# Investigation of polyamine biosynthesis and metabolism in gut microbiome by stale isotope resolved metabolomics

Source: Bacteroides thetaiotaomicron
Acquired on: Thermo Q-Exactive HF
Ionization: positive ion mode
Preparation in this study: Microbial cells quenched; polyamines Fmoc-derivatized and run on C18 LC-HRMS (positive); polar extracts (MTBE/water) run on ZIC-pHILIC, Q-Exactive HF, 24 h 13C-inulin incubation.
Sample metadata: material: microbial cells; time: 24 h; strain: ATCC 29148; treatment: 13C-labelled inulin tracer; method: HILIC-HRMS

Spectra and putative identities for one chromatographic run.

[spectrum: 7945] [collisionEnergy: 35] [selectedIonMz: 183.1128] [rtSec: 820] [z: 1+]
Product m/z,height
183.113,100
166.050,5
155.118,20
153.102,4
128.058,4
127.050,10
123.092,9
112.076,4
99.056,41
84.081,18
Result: Composition C9H15N2O2+; not identified further. May be an in-source fragment.
Annotated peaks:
- m/z 84.081 C5H10N+ (loss of C4H5NO2)
- m/z 99.056 C4H7N2O+ (loss of C5H8O)
- m/z 112.076 C6H10NO+ (loss of C3H5NO)
- m/z 123.092 C7H11N2+ (loss of C2H4O2)
- m/z 127.050 C5H7N2O2+ (loss of C4H8)
- m/z 153.102 C8H13N2O+ (loss of CH2O)
- m/z 155.118 C8H15N2O+ (loss of CO)
- m/z 183.113 precursor

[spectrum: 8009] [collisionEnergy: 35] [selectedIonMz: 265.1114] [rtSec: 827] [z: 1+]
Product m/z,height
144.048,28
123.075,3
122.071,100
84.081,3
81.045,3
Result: Composition C12H17N4OS+; not identified further. Likely class: Diazines.
Annotated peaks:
- m/z 122.071 C6H8N3+
- m/z 144.048 C6H10NOS+

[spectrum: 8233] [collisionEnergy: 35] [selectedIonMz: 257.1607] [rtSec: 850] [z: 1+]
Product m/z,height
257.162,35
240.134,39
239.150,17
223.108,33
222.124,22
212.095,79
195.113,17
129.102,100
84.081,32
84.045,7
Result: Composition C11H21N4O3+; not identified further. Likely class: Carboxylic acids and derivatives.
Candidates, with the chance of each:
- 0.06 NCCCCC1NC(=O)C(CCC(N)=O)NC1=O as [M+H]+ (in silico)
- 0.05 NC(=O)CCC(N)C(=O)NC1CCCCNC1=O as [M+H]+ (in silico)
- 0.04 Gln-Lys, NCCCCC(NC(=O)C(N)CCC(N)=O)C(=O)O as [M+H-H2O]+
- 0.85 not listed
Annotated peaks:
- m/z 84.045 C4H6NO+
- m/z 84.081 C5H10N+
- m/z 129.102 C6H13N2O+
- m/z 195.113 C10H15N2O2+ (loss of CH6N2O)
- m/z 222.124 C11H16N3O2+ (loss of H2O + NH3)
- m/z 239.150 C11H19N4O2+ (loss of H2O)
- m/z 240.134 C11H18N3O3+ (loss of NH3)
- m/z 257.162 precursor

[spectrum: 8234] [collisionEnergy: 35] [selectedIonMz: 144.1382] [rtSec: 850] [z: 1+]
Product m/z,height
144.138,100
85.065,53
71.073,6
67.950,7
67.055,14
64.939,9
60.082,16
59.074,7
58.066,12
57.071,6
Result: Composition C8H18NO+; not identified further.
Candidates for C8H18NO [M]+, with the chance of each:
- 0.11 N,N,N-trimethyl-N-(4-oxopentyl)ammonium, CC(=O)CCC[N+](C)(C)C
- 0.08 trimethyl(5-oxopentyl)azanium, C[N+](C)(C)CCCCC=O
- 0.06 CC(=O)C(C)C[N+](C)(C)C (in silico)
- 0.75 not listed
Annotated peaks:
- m/z 57.071 C4H9+ (loss of C4H9NO)
- m/z 58.066 C3H8N+ (loss of C5H10O)
- m/z 60.082 C3H10N+ (loss of C5H8O)
- m/z 67.055 C5H7+ (loss of C3H11NO)
- m/z 85.065 C5H9O+ (loss of C3H9N)
- m/z 144.138 precursor

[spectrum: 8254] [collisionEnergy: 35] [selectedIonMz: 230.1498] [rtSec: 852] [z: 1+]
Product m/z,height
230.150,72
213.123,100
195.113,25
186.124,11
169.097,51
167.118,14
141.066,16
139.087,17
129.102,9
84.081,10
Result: Ion C10H20N3O3+, likely [M+H]+ of C10H19N3O3; structure open.
Candidates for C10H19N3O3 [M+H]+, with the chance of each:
- 0.15 CC(O)C1NC(=O)C(CCCCN)NC1=O (in silico)
- 0.85 not listed
Annotated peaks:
- m/z 84.081 C5H10N+
- m/z 129.102 C6H13N2O+
- m/z 139.087 C7H11N2O+ (loss of C3H9NO2)
- m/z 141.066 C6H9N2O2+ (loss of C4H11NO)
- m/z 167.118 C9H15N2O+ (loss of CH5NO2)
- m/z 169.097 C8H13N2O2+ (loss of C2H7NO)
- m/z 186.124 C8H16N3O2+ (loss of C2H4O)
- m/z 195.113 C10H15N2O2+ (loss of H2O + NH3)
- m/z 213.123 C10H17N2O3+ (loss of NH3)
- m/z 230.150 precursor

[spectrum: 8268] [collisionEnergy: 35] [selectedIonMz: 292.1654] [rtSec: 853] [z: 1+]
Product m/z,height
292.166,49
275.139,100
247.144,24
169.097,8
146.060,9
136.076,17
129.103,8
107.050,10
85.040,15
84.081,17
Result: Ion C15H22N3O3+, likely [M+H]+ of C15H21N3O3; structure open. Likely class: Carboxylic acids and derivatives.
Annotated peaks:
- m/z 84.081 C5H10N+
- m/z 85.040 C3H5N2O+
- m/z 107.050 C7H7O+
- m/z 129.103 C6H13N2O+
- m/z 136.076 C8H10NO+
- m/z 146.060 C9H8NO+
- m/z 169.097 C8H13N2O2+
- m/z 247.144 C14H19N2O2+ (loss of CH3NO)
- m/z 275.139 C15H19N2O3+ (loss of NH3)
- m/z 292.166 precursor

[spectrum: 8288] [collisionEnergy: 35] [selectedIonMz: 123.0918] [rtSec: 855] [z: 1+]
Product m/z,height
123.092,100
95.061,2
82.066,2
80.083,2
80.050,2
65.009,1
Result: Composition C7H11N2+; not identified further.
Annotated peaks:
- m/z 80.050 C5H6N+ (loss of C2H5N)
- m/z 82.066 C5H8N+ (loss of C2H3N)
- m/z 95.061 C5H7N2+ (loss of C2H4)
- m/z 123.092 precursor

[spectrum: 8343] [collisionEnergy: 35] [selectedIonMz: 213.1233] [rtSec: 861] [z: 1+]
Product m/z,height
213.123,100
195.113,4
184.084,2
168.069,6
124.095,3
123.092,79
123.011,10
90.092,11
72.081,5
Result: Best ion formula, uncertain: C10H17N2O3+.
Annotated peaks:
- m/z 72.081 C4H10N+
- m/z 90.092 C4H12NO+
- m/z 123.092 C7H11N2+ (loss of C3H6O3)
- m/z 195.113 C10H15N2O2+ (loss of H2O)
- m/z 213.123 precursor

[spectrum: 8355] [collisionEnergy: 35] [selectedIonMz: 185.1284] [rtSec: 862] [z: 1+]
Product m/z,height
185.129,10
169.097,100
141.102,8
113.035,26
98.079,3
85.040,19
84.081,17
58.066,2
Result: Composition C9H17N2O2+; not identified further.
Annotated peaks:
- m/z 84.081 C5H10N+
- m/z 85.040 C3H5N2O+
- m/z 113.035 C4H5N2O2+ (loss of C5H12)
- m/z 141.102 C7H13N2O+ (loss of C2H4O)
- m/z 169.097 C8H13N2O2+ (loss of CH4)
- m/z 185.129 precursor

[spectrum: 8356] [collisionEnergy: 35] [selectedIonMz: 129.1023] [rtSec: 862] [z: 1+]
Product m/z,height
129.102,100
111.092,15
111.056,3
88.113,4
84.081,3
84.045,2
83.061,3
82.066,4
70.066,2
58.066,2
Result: Composition C6H13N2O+; not identified further.
Annotated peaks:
- m/z 58.066 C3H8N+ (loss of C3H5NO)
- m/z 70.066 C4H8N+ (loss of C2H5NO)
- m/z 82.066 C5H8N+ (loss of CH5NO)
- m/z 83.061 C4H7N2+ (loss of C2H6O)
- m/z 84.045 C4H6NO+ (loss of C2H7N)
- m/z 84.081 C5H10N+ (loss of CH3NO)
- m/z 111.092 C6H11N2+ (loss of H2O)
- m/z 129.102 precursor

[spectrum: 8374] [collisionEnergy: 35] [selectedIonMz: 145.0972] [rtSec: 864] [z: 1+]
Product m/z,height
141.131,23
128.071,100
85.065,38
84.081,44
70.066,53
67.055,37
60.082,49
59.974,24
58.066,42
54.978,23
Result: Composition C6H13N2O2+; not identified further.
Annotated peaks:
- m/z 58.066 C3H8N+ (loss of C3H5NO2)
- m/z 60.082 C3H10N+ (loss of C3H3NO2)
- m/z 67.055 C5H7+ (loss of CH6N2O2)
- m/z 70.066 C4H8N+ (loss of C2H5NO2)
- m/z 84.081 C5H10N+ (loss of CH3NO2)
- m/z 85.065 C5H9O+ (loss of CH4N2O)
- m/z 128.071 C6H10NO2+ (loss of NH3)

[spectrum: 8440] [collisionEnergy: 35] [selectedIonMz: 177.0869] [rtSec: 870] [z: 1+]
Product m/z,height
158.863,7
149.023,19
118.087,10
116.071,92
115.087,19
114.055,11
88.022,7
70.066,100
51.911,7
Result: Ion C6H13N2O4+, likely [M+H]+ of C6H12N2O4; structure open.
Candidates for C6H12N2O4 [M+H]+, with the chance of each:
- 0.22 2-amino-5-(carboxyamino)pentanoic acid, NC(CCCNC(=O)O)C(=O)O
- 0.13 5-amino-2-(carboxyamino)pentanoic acid, NCCCC(NC(=O)O)C(=O)O
- 0.65 not listed
Annotated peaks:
- m/z 70.066 C4H8N+
- m/z 114.055 C5H8NO2+ (loss of CH5NO2)
- m/z 115.087 C5H11N2O+ (loss of CH2O3)
- m/z 116.071 C5H10NO2+ (loss of CH3NO2)
- m/z 118.087 C5H12NO2+ (loss of CHNO2)

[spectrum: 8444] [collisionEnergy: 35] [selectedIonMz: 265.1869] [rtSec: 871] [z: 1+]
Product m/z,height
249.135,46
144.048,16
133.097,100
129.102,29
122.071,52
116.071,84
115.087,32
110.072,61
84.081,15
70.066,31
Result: Composition C10H25N4O4+; not identified further. Likely class: Carboxylic acids and derivatives.
Annotated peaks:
- m/z 70.066 C4H8N+
- m/z 84.081 C5H10N+
- m/z 110.072 C5H8N3+
- m/z 115.087 C5H11N2O+
- m/z 116.071 C5H10NO2+
- m/z 122.071 C6H8N3+
- m/z 129.102 C6H13N2O+
- m/z 133.097 C5H13N2O2+

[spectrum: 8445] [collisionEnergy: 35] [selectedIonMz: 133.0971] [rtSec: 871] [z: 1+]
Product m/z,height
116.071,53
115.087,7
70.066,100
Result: Composition C5H13N2O2+; not identified further. Likely class: Carboxylic acids and derivatives. May be an in-source fragment.
Annotated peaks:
- m/z 70.066 C4H8N+ (loss of CH5NO2)
- m/z 115.087 C5H11N2O+ (loss of H2O)
- m/z 116.071 C5H10NO2+ (loss of NH3)

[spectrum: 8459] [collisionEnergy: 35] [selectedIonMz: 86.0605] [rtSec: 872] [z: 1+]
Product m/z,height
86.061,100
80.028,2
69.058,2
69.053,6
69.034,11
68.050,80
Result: Composition C4H8NO+; not identified further.
Candidates, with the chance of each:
- 0.14 gamma-Aminobutyric acid, NCCCC(=O)O as [M+H-H2O]+
- 0.04 2-Pyrrolidinone, OC1=NCCC1 as [M+H]+
- 0.82 not listed
Annotated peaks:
- m/z 68.050 C4H6N+ (loss of H2O)
- m/z 69.034 C4H5O+ (loss of NH3)
- m/z 86.061 precursor

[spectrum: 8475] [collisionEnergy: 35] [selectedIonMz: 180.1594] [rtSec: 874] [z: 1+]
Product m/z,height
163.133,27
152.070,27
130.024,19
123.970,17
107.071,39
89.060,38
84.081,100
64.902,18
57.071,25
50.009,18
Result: Composition C8H22NO3+; not identified further.
Annotated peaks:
- m/z 57.071 C4H9+
- m/z 84.081 C5H10N+ (loss of C3H12O3)
- m/z 89.060 C4H9O2+ (loss of C4H13NO)
- m/z 107.071 C4H11O3+ (loss of C4H11N)
- m/z 163.133 C8H19O3+ (loss of NH3)

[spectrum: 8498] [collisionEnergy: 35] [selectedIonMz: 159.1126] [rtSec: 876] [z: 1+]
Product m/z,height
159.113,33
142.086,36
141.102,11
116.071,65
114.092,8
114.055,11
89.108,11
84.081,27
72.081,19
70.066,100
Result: Ion C7H15N2O2+, likely [M+H]+ of C7H14N2O2; structure open.
Candidates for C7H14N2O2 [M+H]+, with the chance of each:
- 0.08 CC(=O)C(=O)NCCCCN (in silico)
- 0.03 NCCCCNC(=O)C=CO (in silico)
- 0.89 not listed
Annotated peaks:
- m/z 70.066 C4H8N+ (loss of C3H7NO2)
- m/z 72.081 C4H10N+ (loss of C3H5NO2)
- m/z 84.081 C5H10N+ (loss of C2H5NO2)
- m/z 89.108 C4H13N2+ (loss of C3H2O2)
- m/z 114.055 C5H8NO2+ (loss of C2H7N)
- m/z 114.092 C6H12NO+ (loss of CH3NO)
- m/z 116.071 C5H10NO2+ (loss of C2H5N)
- m/z 141.102 C7H13N2O+ (loss of H2O)
- m/z 142.086 C7H12NO2+ (loss of NH3)
- m/z 159.113 precursor

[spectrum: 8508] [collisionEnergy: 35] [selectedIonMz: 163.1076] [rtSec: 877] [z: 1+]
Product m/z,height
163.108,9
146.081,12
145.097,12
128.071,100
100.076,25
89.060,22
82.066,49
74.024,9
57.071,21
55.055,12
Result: Ion C6H15N2O3+, likely [M+H]+ of C6H14N2O3; structure open. Likely class: Carboxylic acids and derivatives.
Candidates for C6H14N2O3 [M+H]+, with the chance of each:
- 0.44 5-hydroxylysine, NCC(O)CCC(N)C(=O)O
- 0.13 2,6-diamino-6-hydroxyhexanoic acid, NC(O)CCCC(N)C(=O)O
- 0.05 4-hydroxylysine, NCCC(O)CC(N)C(=O)O
- 0.38 not listed
Annotated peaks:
- m/z 55.055 C4H7+
- m/z 57.071 C4H9+
- m/z 74.024 C2H4NO2+ (loss of C4H11NO)
- m/z 82.066 C5H8N+ (loss of CH7NO3)
- m/z 89.060 C4H9O2+ (loss of C2H6N2O)
- m/z 100.076 C5H10NO+ (loss of CH5NO2)
- m/z 128.071 C6H10NO2+ (loss of H2O + NH3)
- m/z 145.097 C6H13N2O2+ (loss of H2O)
- m/z 146.081 C6H12NO3+ (loss of NH3)
- m/z 163.108 precursor

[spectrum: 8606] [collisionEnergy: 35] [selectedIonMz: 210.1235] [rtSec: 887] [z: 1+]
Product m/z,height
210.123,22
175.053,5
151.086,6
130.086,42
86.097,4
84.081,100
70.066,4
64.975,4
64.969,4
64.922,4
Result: Composition C10H16N3O2+; not identified further.
Annotated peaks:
- m/z 70.066 C4H8N+
- m/z 84.081 C5H10N+
- m/z 86.097 C5H12N+
- m/z 130.086 C6H12NO2+ (loss of C4H4N2)
- m/z 151.086 C8H11N2O+ (loss of C2H5NO)
- m/z 210.123 precursor

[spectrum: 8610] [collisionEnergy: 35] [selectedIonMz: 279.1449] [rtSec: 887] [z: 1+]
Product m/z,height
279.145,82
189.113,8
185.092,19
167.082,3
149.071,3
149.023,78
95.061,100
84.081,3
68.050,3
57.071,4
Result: Formula C13H18N4O3 ([M+H]+), rings plus double bonds: 7. No structure assigned.
Annotated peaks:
- m/z 95.061 C5H7N2+
- m/z 149.023 C8H5O3+
- m/z 185.092 C8H13N2O3+ (loss of C5H6N2)
- m/z 189.113 C10H13N4+ (loss of C3H6O3)
- m/z 279.145 precursor

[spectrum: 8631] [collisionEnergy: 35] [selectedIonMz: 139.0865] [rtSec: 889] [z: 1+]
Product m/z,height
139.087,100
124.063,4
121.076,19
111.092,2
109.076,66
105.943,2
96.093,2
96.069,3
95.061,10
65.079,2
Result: Composition C7H11N2O+; not identified further.
Annotated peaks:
- m/z 95.061 C5H7N2+ (loss of C2H4O)
- m/z 109.076 C6H9N2+ (loss of CH2O)
- m/z 121.076 C7H9N2+ (loss of H2O)
- m/z 139.087 precursor

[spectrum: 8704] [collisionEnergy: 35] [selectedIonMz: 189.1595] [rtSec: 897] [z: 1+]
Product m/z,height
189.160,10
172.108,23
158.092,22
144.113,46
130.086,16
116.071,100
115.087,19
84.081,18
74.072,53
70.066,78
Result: Composition C9H21N2O2+; not identified further.
Annotated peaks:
- m/z 70.066 C4H8N+
- m/z 84.081 C5H10N+
- m/z 115.087 C5H11N2O+ (loss of C4H10O)
- m/z 116.071 C5H10NO2+ (loss of C4H11N)
- m/z 130.086 C6H12NO2+ (loss of C3H9N)
- m/z 189.160 precursor

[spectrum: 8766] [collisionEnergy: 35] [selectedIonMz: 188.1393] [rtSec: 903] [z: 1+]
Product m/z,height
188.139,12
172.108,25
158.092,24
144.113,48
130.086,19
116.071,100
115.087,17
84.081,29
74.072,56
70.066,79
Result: Ion C8H18N3O2+, likely [M+H]+ of C8H17N3O2; structure open.
Annotated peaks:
- m/z 70.066 C4H8N+
- m/z 84.081 C5H10N+
- m/z 115.087 C5H11N2O+ (loss of C3H7NO)
- m/z 116.071 C5H10NO2+ (loss of C3H8N2)
- m/z 130.086 C6H12NO2+ (loss of C2H6N2)
- m/z 144.113 C6H14N3O+ (loss of C2H4O)
- m/z 158.092 C6H12N3O2+ (loss of C2H6)
- m/z 172.108 C7H14N3O2+ (loss of CH4)
- m/z 188.139 precursor

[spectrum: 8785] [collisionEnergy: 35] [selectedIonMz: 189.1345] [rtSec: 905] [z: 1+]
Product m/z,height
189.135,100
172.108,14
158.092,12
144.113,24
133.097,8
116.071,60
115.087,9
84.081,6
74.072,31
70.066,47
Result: Targinine, C7H16N4O2, [M+H]+, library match (level 2). SMILES CNC(=N)NCCCC(N)C(=O)O.
Annotated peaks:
- m/z 70.066 C4H8N+
- m/z 115.087 C5H11N2O+ (loss of C2H6N2O)
- m/z 116.071 C5H10NO2+ (loss of C2H7N3)
- m/z 133.097 C5H13N2O2+ (loss of C2H4N2)
- m/z 144.113 C6H14N3O+ (loss of CH3NO)
- m/z 158.092 C6H12N3O2+ (loss of CH5N)
- m/z 172.108 C7H14N3O2+ (loss of NH3)
- m/z 189.135 precursor

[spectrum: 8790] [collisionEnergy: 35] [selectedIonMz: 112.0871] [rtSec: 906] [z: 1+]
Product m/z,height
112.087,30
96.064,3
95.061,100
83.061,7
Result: C5H9N3, seen as [M+H]+; assigned to Histamine, NCCc1c[nH]cn1. Likely class: Organonitrogen compounds.
Candidates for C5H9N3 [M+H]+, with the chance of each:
- 0.97 Histamine, NCCc1c[nH]cn1
- 0.03 not listed
Annotated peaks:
- m/z 83.061 C4H7N2+ (loss of CH3N)
- m/z 95.061 C5H7N2+ (loss of NH3)
- m/z 112.087 precursor

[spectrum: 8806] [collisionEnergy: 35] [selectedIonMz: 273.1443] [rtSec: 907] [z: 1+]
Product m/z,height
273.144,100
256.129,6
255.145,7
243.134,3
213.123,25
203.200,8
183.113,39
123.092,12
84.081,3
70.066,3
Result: Composition C12H21N2O5+; not identified further. Likely class: Carboxylic acids and derivatives.
Annotated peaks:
- m/z 70.066 C4H8N+
- m/z 84.081 C5H10N+
- m/z 123.092 C7H11N2+
- m/z 183.113 C9H15N2O2+ (loss of C3H6O3)
- m/z 213.123 C10H17N2O3+ (loss of C2H4O2)
- m/z 243.134 C11H19N2O4+ (loss of CH2O)
- m/z 273.144 precursor

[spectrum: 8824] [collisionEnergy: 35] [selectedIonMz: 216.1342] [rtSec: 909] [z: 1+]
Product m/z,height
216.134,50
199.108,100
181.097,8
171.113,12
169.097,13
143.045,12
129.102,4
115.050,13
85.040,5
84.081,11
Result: Composition C9H18N3O3+; not identified further. Likely class: Carboxylic acids and derivatives.
Annotated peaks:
- m/z 84.081 C5H10N+
- m/z 85.040 C3H5N2O+
- m/z 115.050 C4H7N2O2+
- m/z 129.102 C6H13N2O+ (loss of C3H5NO2)
- m/z 143.045 C5H7N2O3+ (loss of C4H11N)
- m/z 169.097 C8H13N2O2+ (loss of CH5NO)
- m/z 171.113 C8H15N2O2+ (loss of CH3NO)
- m/z 181.097 C9H13N2O2+ (loss of H2O + NH3)
- m/z 199.108 C9H15N2O3+ (loss of NH3)
- m/z 216.134 precursor

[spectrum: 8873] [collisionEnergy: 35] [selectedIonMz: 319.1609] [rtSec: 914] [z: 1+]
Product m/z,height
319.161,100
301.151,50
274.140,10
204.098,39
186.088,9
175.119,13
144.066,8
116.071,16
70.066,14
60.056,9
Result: Ion C12H23N4O6+, likely [M+H]+ of C12H22N4O6; structure open. Likely class: Carboxylic acids and derivatives.
Candidates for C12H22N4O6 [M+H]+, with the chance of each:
- 0.32 Imidazolone A, NC(CCCN=C1NC(=O)C(CC(O)C(O)CO)N1)C(=O)O
- 0.09 NC1=NC(CC(O)C(O)CO)C(=O)N1CCCC(N)C(=O)O
- 0.07 N=C1NC(=O)C(CC(O)C(O)CO)N1CCCC(N)C(=O)O
- 0.04 CC1(O)NC(=NCCCC(N)C(=O)O)NC(C)(C(=O)O)C1O
- 0.48 not listed
Annotated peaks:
- m/z 70.066 C4H8N+
- m/z 116.071 C5H10NO2+
- m/z 144.066 C6H10NO3+
- m/z 175.119 C6H15N4O2+
- m/z 186.088 C7H12N3O3+
- m/z 204.098 C7H14N3O4+
- m/z 274.140 C11H20N3O5+ (loss of CH3NO)
- m/z 301.151 C12H21N4O5+ (loss of H2O)
- m/z 319.161 precursor

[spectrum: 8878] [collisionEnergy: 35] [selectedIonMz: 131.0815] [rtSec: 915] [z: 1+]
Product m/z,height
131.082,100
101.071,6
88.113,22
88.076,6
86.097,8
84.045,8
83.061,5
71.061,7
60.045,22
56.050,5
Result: Composition C5H11N2O2+; not identified further.
Annotated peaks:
- m/z 56.050 C3H6N+ (loss of C2H5NO2)
- m/z 60.045 C2H6NO+ (loss of C3H5NO)
- m/z 71.061 C3H7N2+ (loss of C2H4O2)
- m/z 83.061 C4H7N2+ (loss of CH4O2)
- m/z 84.045 C4H6NO+ (loss of CH5NO)
- m/z 88.076 C4H10NO+ (loss of HNCO)
- m/z 101.071 C4H9N2O+ (loss of CH2O)
- m/z 131.082 precursor

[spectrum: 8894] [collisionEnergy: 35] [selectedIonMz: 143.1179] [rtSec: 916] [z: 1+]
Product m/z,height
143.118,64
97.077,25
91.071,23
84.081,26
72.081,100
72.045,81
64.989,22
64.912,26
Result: Composition C7H15N2O+; not identified further.
Annotated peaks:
- m/z 72.045 C3H6NO+ (loss of C4H9N)
- m/z 72.081 C4H10N+ (loss of C3H5NO)
- m/z 84.081 C5H10N+ (loss of C2H5NO)
- m/z 97.077 C5H9N2+ (loss of C2H6O)
- m/z 143.118 precursor

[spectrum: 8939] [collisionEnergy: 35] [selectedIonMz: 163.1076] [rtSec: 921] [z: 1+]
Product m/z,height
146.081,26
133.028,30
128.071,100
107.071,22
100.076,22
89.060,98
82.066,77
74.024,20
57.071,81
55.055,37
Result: Ion C6H15N2O3+, likely [M+H]+ of C6H14N2O3; structure open. Likely class: Carboxylic acids and derivatives.
Candidates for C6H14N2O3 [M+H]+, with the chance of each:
- 0.44 5-hydroxylysine, NCC(O)CCC(N)C(=O)O
- 0.13 2,6-diamino-6-hydroxyhexanoic acid, NC(O)CCCC(N)C(=O)O
- 0.05 4-hydroxylysine, NCCC(O)CC(N)C(=O)O
- 0.38 not listed
Annotated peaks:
- m/z 55.055 C4H7+
- m/z 57.071 C4H9+
- m/z 74.024 C2H4NO2+ (loss of C4H11NO)
- m/z 82.066 C5H8N+ (loss of CH7NO3)
- m/z 89.060 C4H9O2+ (loss of C2H6N2O)
- m/z 100.076 C5H10NO+ (loss of CH5NO2)
- m/z 107.071 C4H11O3+ (loss of C2H4N2)
- m/z 128.071 C6H10NO2+ (loss of H2O + NH3)
- m/z 146.081 C6H12NO3+ (loss of NH3)

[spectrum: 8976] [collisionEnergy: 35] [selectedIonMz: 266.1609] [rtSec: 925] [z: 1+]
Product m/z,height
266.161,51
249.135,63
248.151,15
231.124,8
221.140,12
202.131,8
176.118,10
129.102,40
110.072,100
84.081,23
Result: Ion C12H20N5O2+, likely [M+H]+ of C12H19N5O2; structure open.
Candidates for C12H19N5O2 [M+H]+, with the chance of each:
- 0.15 NCCCCC1NC(=O)C(Cc2cnc[nH]2)NC1=O (in silico)
- 0.85 not listed
Annotated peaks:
- m/z 84.081 C5H10N+
- m/z 110.072 C5H8N3+
- m/z 129.102 C6H13N2O+
- m/z 176.118 C10H14N3+ (loss of C2H6N2O2)
- m/z 231.124 C12H15N4O+ (loss of H2O + NH3)
- m/z 248.151 C12H18N5O+ (loss of H2O)
- m/z 249.135 C12H17N4O2+ (loss of NH3)
- m/z 266.161 precursor

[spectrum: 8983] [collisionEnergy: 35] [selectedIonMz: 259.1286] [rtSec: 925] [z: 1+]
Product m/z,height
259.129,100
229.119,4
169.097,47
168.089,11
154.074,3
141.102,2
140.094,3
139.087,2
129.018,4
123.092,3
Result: Composition C11H19N2O5+; not identified further.
Annotated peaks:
- m/z 123.092 C7H11N2+
- m/z 129.018 C5H5O4+
- m/z 139.087 C7H11N2O+
- m/z 141.102 C7H13N2O+
- m/z 168.089 C8H12N2O2+•
- m/z 169.097 C8H13N2O2+ (loss of C3H6O3)
- m/z 229.119 C10H17N2O4+ (loss of CH2O)
- m/z 259.129 precursor

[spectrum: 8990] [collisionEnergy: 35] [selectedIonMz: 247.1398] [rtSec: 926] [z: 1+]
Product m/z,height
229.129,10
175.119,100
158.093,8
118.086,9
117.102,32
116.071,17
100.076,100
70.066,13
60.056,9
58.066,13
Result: Ion C9H19N4O4+, likely [M+H]+ of C9H18N4O4; structure open. Likely class: Carboxylic acids and derivatives.
Annotated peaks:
- m/z 58.066 C3H8N+
- m/z 70.066 C4H8N+
- m/z 100.076 C5H10NO+
- m/z 116.071 C5H10NO2+
- m/z 117.102 C5H13N2O+
- m/z 118.086 C5H12NO2+
- m/z 158.093 C6H12N3O2+ (loss of C3H7NO2)
- m/z 175.119 C6H15N4O2+ (loss of C3H4O2)
- m/z 229.129 C9H17N4O3+ (loss of H2O)

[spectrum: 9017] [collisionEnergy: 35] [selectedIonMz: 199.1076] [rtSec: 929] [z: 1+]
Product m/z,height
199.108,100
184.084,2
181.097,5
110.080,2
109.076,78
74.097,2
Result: Composition C9H15N2O3+; not identified further.
Annotated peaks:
- m/z 109.076 C6H9N2+ (loss of C3H6O3)
- m/z 181.097 C9H13N2O2+ (loss of H2O)
- m/z 199.108 precursor

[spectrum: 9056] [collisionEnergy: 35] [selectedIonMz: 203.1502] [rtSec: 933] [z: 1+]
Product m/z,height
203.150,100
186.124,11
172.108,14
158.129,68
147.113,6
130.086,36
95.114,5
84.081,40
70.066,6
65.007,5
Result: Ion C8H19N4O2+, likely [M+H]+ of C8H18N4O2; structure open. Likely class: Carboxylic acids and derivatives.
Annotated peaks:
- m/z 70.066 C4H8N+
- m/z 84.081 C5H10N+
- m/z 130.086 C6H12NO2+ (loss of C2H7N3)
- m/z 147.113 C6H15N2O2+ (loss of C2H4N2)
- m/z 158.129 C7H16N3O+ (loss of CH3NO)
- m/z 172.108 C7H14N3O2+ (loss of CH5N)
- m/z 186.124 C8H16N3O2+ (loss of NH3)
- m/z 203.150 precursor

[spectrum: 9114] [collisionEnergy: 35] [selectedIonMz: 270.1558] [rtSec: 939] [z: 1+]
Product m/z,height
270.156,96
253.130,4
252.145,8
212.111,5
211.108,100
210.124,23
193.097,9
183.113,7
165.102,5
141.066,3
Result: Ion C11H20N5O3+, likely [M+H]+ of C11H19N5O3; structure open.
Annotated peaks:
- m/z 165.102 C9H13N2O+
- m/z 183.113 C9H15N2O2+ (loss of C2H5N3O)
- m/z 193.097 C10H13N2O2+ (loss of CH7N3O)
- m/z 210.124 C10H16N3O2+ (loss of CH4N2O)
- m/z 211.108 C10H15N2O3+ (loss of CH5N3)
- m/z 252.145 C11H18N5O2+ (loss of H2O)
- m/z 253.130 C11H17N4O3+ (loss of NH3)
- m/z 270.156 precursor

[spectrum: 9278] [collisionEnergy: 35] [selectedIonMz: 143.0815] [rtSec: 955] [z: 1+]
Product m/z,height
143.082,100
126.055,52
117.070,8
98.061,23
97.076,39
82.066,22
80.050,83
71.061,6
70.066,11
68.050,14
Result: Composition C6H11N2O2+; not identified further. Likely class: Carboxylic acids and derivatives.
Annotated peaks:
- m/z 68.050 C4H6N+ (loss of C2H5NO2)
- m/z 70.066 C4H8N+ (loss of C2H3NO2)
- m/z 71.061 C3H7N2+ (loss of C3H4O2)
- m/z 80.050 C5H6N+ (loss of CH5NO2)
- m/z 82.066 C5H8N+ (loss of CH3NO2)
- m/z 97.076 C5H9N2+ (loss of CH2O2)
- m/z 98.061 C5H8NO+ (loss of CH3NO)
- m/z 126.055 C6H8NO2+ (loss of NH3)
- m/z 143.082 precursor
